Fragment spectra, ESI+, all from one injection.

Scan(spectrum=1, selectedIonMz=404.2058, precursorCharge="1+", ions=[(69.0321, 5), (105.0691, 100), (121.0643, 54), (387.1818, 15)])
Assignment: Fragment formulas: 121.0643 C8H9O+, 105.0691 C8H9+. C22H30NO6+; most likely C22H26O6 as [M+NH4]+. No structure assigned. (p = 0.95). RT = 10.2 min.
Candidates for C22H26O6 [M+NH4]+, with the chance of each: 47% Cc1ccc(C2OC3COC(c4ccc(C)cc4)OC3C(C(O)CO)O2)cc1; 9% Cc1ccc(C2OCC(C(O)C(O)C3COC(c4ccc(C)cc4)O3)O2)cc1; 4% Cc1ccccc1C1OC2COC(c3ccccc3C)OC2C(C(O)CO)O1; 3% Cc1ccc(C2OCC(C3OC(c4ccc(C)cc4)OC3C(O)CO)O2)cc1; 37% none of these

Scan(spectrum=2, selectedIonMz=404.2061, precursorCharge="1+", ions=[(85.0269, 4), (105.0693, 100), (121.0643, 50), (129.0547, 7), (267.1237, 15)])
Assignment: C22H30NO6+; most likely C22H26O6 as [M+NH4]+. No structure assigned. (p = 0.95). RT = 10.2 min.
Candidates for C22H26O6 [M+NH4]+, with the chance of each: 47% Cc1ccc(C2OC3COC(c4ccc(C)cc4)OC3C(C(O)CO)O2)cc1; 9% Cc1ccc(C2OCC(C(O)C(O)C3COC(c4ccc(C)cc4)O3)O2)cc1; 4% Cc1ccccc1C1OC2COC(c3ccccc3C)OC2C(C(O)CO)O1; 3% Cc1ccc(C2OCC(C3OC(c4ccc(C)cc4)OC3C(O)CO)O2)cc1; 37% none of these

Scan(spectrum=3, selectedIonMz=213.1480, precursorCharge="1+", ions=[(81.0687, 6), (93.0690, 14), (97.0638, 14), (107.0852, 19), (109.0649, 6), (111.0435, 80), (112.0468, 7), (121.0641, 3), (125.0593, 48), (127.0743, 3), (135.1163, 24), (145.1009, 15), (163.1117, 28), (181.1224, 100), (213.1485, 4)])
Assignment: The ion is C12H21O3+. (p = 1.00). RT = 11.2 min

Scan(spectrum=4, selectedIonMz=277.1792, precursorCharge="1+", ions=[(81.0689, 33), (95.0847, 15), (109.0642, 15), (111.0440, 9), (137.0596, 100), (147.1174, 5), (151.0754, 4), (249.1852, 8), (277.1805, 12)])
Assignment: The ion is C17H25O3+. (p = 1.00). RT = 11.7 min

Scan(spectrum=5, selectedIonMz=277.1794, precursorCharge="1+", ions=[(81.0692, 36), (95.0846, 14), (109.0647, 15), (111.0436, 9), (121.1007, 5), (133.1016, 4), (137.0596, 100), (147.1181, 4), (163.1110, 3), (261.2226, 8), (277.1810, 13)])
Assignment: The ion is C17H25O3+. (p = 1.00). RT = 11.7 min

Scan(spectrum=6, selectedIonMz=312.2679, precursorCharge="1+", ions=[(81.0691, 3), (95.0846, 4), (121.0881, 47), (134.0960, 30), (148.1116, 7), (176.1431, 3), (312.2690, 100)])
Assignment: Fragments: 148.1116 C10H14N+, 134.0960 C9H12N+, 95.0846 C7H11+. The ion is C22H34N+. Likely class: Pyridines and derivatives. (p = 0.97). RT = 12.4 min

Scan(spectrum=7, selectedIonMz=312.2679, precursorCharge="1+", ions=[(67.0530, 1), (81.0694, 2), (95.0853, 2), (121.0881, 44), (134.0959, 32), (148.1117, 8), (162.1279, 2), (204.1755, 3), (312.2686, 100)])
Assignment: The ion is C22H34N+. Likely class: Pyridines and derivatives. (p = 0.97). RT = 12.4 min

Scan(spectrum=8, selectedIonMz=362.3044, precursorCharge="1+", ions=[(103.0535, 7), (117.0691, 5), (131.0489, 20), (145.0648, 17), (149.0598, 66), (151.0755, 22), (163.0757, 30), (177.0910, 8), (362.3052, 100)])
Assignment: Peaks explained: 163.0757 C10H11O2+, 151.0755 C9H11O2+, 149.0598 C9H9O2+, 131.0489 C9H7O+. [M+H]+ of C23H39NO2; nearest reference CCCCCCCCCCCCCCCNC(C(=O)O)c1ccccc1, or a close isomer. The spectrum does not place double bonds or branches. RT = 12.5 min

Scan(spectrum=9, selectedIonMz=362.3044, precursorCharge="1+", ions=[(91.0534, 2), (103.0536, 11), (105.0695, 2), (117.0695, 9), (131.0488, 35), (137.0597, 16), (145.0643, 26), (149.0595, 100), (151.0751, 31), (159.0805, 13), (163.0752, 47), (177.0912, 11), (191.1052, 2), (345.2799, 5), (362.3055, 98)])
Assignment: The ion is C23H40NO2+. (p = 0.99). RT = 12.5 min

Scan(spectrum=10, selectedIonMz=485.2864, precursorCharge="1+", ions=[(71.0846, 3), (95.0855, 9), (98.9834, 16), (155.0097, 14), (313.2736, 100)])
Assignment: [M+H]+ of LPG 16:0, C22H45O9P. (p = 0.93). RT = 12.6 min

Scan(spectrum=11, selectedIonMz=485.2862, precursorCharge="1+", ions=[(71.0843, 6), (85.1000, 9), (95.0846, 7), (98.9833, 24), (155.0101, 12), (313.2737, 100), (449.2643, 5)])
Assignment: [M+H]+ of LPG 16:0, C22H45O9P. (p = 0.93). RT = 12.6 min

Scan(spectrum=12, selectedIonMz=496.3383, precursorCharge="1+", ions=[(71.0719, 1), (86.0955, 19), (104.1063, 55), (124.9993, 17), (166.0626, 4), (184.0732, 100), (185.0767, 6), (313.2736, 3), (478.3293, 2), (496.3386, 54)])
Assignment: Lipid: LPC 16:0 (C24H50NO7P, [M+H]+). RT = 12.7 min

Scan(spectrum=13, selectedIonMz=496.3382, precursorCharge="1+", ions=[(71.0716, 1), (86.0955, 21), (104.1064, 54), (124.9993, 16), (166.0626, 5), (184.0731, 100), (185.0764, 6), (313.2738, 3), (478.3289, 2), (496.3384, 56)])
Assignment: Fragments: 184.0731 C5H15NO4P+, 124.9993 C2H6O4P+, 104.1064 C5H14NO+, 86.0955 C5H12N+. [M+H]+ of LPC 16:0, C24H50NO7P (rule-based lipid annotation). RT = 12.7 min

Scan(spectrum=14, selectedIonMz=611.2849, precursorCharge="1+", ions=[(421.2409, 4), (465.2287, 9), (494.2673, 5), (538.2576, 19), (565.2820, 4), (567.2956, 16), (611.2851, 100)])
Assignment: C35H39N4O6+; most likely C35H38N4O6 as [M+H]+. No structure assigned. Likely class: Tetrapyrroles and derivatives. (p = 0.95). RT = 13.1 min.
Candidates for C35H38N4O6 [M+H]+, with the chance of each: 13% CCC1c2cc3[nH]c4c(c3C)C(=O)C(C(=O)O)c4c3nc(cc4[nH]c(cc(n2)C1C)c(C(C)=O)c4C)C(C)C3CCC(=O)OC; 7% C=Cc1c(C)c2cc3nc(c(CC(=O)O)c4[nH]c(c(C)c5nc(cc1[nH]2)C(C)=C5CC)c(C)c4C(=O)O)C(CCC(=O)O)C3C; 5% C=Cc1c(C)c2cc3nc(c(CC(=O)OC)c4nc(cc5[nH]c(cc1[nH]2)c(C)c5CC)C(C)=C4C(=O)O)C(CCC(=O)O)C3C; 4% C=CC1=C(C)c2cc3nc(c(CC(=O)O)c4[nH]c(cc5[nH]c(cc1n2)c(C)c5CC)c(C)c4C(=O)O)C(CCC(=O)O)C3CC; 3% CCC1=C(C)C2=NC1=CC1=NC(=C(CC(=O)O)C3=NC(=CC4=NC(=C2)C(CC)=C4C)C(C)C3CCC(=O)OC)C(C(=O)O)=C1C (in silico); 68% none of these

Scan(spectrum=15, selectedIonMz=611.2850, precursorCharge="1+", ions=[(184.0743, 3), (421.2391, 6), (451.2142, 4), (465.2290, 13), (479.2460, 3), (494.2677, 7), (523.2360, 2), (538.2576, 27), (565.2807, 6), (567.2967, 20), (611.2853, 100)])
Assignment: Peaks explained: 567.2967 C34H39N4O4+, 538.2576 C34H36NO5+, 494.2677 C33H36NO3+. C35H39N4O6+; most likely C35H38N4O6 as [M+H]+. No structure assigned. Likely class: Tetrapyrroles and derivatives. (p = 0.93). RT = 13.1 min.
Candidates for C35H38N4O6 [M+H]+, with the chance of each: 13% CCC1c2cc3[nH]c4c(c3C)C(=O)C(C(=O)O)c4c3nc(cc4[nH]c(cc(n2)C1C)c(C(C)=O)c4C)C(C)C3CCC(=O)OC; 7% C=Cc1c(C)c2cc3nc(c(CC(=O)O)c4[nH]c(c(C)c5nc(cc1[nH]2)C(C)=C5CC)c(C)c4C(=O)O)C(CCC(=O)O)C3C; 5% C=Cc1c(C)c2cc3nc(c(CC(=O)OC)c4nc(cc5[nH]c(cc1[nH]2)c(C)c5CC)C(C)=C4C(=O)O)C(CCC(=O)O)C3C; 4% C=CC1=C(C)c2cc3nc(c(CC(=O)O)c4[nH]c(cc5[nH]c(cc1n2)c(C)c5CC)c(C)c4C(=O)O)C(CCC(=O)O)C3CC; 3% CCC1=C(C)C2=NC1=CC1=NC(=C(CC(=O)O)C3=NC(=CC4=NC(=C2)C(CC)=C4C)C(C)C3CCC(=O)OC)C(C(=O)O)=C1C (in silico); 68% none of these

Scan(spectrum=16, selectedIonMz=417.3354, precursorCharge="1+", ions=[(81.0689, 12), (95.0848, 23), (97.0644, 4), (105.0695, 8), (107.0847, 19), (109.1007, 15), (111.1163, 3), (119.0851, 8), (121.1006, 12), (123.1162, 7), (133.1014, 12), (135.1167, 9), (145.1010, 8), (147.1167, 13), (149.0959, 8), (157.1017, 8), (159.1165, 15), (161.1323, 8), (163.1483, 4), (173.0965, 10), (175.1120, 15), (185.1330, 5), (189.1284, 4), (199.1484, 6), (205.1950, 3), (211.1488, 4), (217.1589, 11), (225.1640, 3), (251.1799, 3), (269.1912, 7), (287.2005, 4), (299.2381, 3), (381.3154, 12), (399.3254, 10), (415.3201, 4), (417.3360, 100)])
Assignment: C27H45O3+; most likely C27H44O3 as [M+H]+. No structure assigned. Likely class: Steroids and steroid derivatives. (p = 0.83). RT = 13.2 min.
Candidates for C27H44O3 [M+H]+, with the chance of each: 5% 7alpha,26-dihydroxycholest-4-en-3-one, CC(CO)CCCC(C)C1CCC2C3C(O)CC4=CC(=O)CCC4(C)C3CCC12C; 4% 7-keto-25-hydroxycholesterol, CC(CCCC(C)(C)O)C1CCC2C3C(=O)C=C4CC(O)CCC4(C)C3CCC12C; 3% epoxy-7alpha-hydroxycholesterol, CC(CCC1OC1(C)C)C1CCC2C3C(O)C=C4CC(O)CCC4(C)C3CCC12C; 88% none of these

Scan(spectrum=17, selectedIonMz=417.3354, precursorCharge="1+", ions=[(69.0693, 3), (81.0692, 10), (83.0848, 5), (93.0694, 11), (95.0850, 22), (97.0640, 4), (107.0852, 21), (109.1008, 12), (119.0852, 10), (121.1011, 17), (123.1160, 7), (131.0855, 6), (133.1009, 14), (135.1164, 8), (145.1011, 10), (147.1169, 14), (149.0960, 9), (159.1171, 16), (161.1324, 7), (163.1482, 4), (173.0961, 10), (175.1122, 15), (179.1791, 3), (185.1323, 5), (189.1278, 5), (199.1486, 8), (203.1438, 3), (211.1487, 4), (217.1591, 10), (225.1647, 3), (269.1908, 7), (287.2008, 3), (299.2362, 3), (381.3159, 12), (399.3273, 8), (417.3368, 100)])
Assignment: Fragment formulas: 159.1171 C12H15+, 121.1011 C9H13+, 107.0852 C8H11+, 95.0850 C7H11+. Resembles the [M+H]+ spectrum of 7-Oxocholesterol (CC(C)CCCC(C)C1CCC2C3C(=O)C=C4CC(O)CCC4(C)C3CCC12C, m/z 401.3414); the precursor differs by +O. That gives C27H44O3 ([M+H]+). The formula is firmer than the structure. RT = 13.2 min

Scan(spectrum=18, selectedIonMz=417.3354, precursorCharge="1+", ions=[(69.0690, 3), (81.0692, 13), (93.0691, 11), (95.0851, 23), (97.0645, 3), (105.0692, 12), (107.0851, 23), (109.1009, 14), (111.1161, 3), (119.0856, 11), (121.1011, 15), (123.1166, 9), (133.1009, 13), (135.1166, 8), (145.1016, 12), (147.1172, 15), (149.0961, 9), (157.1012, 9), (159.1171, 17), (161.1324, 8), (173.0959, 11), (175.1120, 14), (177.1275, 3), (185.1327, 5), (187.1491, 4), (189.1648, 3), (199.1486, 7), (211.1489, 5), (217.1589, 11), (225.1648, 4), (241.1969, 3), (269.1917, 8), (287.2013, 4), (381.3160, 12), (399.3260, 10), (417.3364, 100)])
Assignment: Main product ions: 107.0851 C8H11+, 95.0851 C7H11+. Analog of 7-Oxocholesterol (CC(C)CCCC(C)C1CCC2C3C(=O)C=C4CC(O)CCC4(C)C3CCC12C); mass difference +15.9949, +O. That gives C27H44O3 ([M+H]+). The formula is firmer than the structure. RT = 13.2 min

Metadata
Species: Acanthophora
Acquired on: impact II
Preparation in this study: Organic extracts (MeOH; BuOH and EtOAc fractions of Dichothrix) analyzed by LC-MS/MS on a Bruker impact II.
Title: Sea Urchin Feeding studies
